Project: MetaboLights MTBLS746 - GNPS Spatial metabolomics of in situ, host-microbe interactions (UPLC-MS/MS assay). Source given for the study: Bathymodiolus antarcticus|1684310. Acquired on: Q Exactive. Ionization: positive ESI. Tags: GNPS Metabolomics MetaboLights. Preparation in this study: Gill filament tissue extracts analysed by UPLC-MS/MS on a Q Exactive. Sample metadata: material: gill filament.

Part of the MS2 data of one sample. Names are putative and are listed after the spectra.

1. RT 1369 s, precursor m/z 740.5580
(57.0707 9%) "C4H9+"
(67.0549 11%) "C5H7+"
(69.0706 11%) "C5H9+"
(79.0548 8%) "C6H7+"
(81.0704 18%) "C6H9+"
(83.0860 11%) "C6H11+"
(86.0969 8%) "C5H12N+"
(93.0703 16%) "C7H9+"
(95.0859 22%) "C7H11+"
(97.1015 10%) "C7H13+"
(107.0858 11%) "C8H11+"
(109.1014 12%) "C8H13+"
(121.1013 14%) "C9H13+"
(135.1168 9%) "C10H15+"
(177.1636 9%) "C13H21+"
(184.0732 100%) "C5H15NO4P+"
(339.2887 45%)
(599.5024 16%)
2. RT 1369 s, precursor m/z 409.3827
(69.0705 34%) "C5H9+"
(81.0704 58%) "C6H9+"
(95.0859 99%) "C7H11+"
(101.0601 38%)
(107.0857 40%) "C8H11+"
(109.1014 100%) "C8H13+"
(121.1014 60%) "C9H13+"
(123.1169 61%) "C9H15+"
(135.1167 67%) "C10H15+"
(137.1322 36%) "C10H17+"
(147.1169 39%) "C11H15+"
(149.1323 95%) "C11H17+"
(163.1480 33%) "C12H19+"
(191.1792 69%) "C14H23+"
(203.1791 59%) "C15H23+"
(205.1948 43%) "C15H25+"
(217.1950 67%) "C16H25+"
(409.3826 94%) "C30H49+ precursor"
3. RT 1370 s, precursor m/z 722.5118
(67.0549 36%) "C5H7+"
(79.0547 32%) "C6H7+"
(81.0704 33%) "C6H9+"
(91.0546 26%) "C7H7+"
(93.0703 37%) "C7H9+"
(95.0859 40%) "C7H11+"
(105.0701 22%) "C8H9+"
(107.0857 20%) "C8H11+"
(119.0856 35%) "C9H11+"
(121.1013 20%) "C9H13+"
(133.1011 25%) "C10H13+"
(175.1480 28%) "C13H19+"
(184.0732 100%) "C5H15NO4P+"
(185.0766 45%)
(186.0774 59%) "C8H12NO4+"
(292.2995 23%)
(333.2421 49%)
(390.2756 26%)

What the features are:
1 (740.5580): Level 3: PC O-34:4 | C42H78NO7P | [M+H]+.
2 (409.3827): The ion is C30H49+.
3 (722.5118): The ion is C41H73NO7P+. Likely class: Glycerophospholipids. Confidence 0.99.
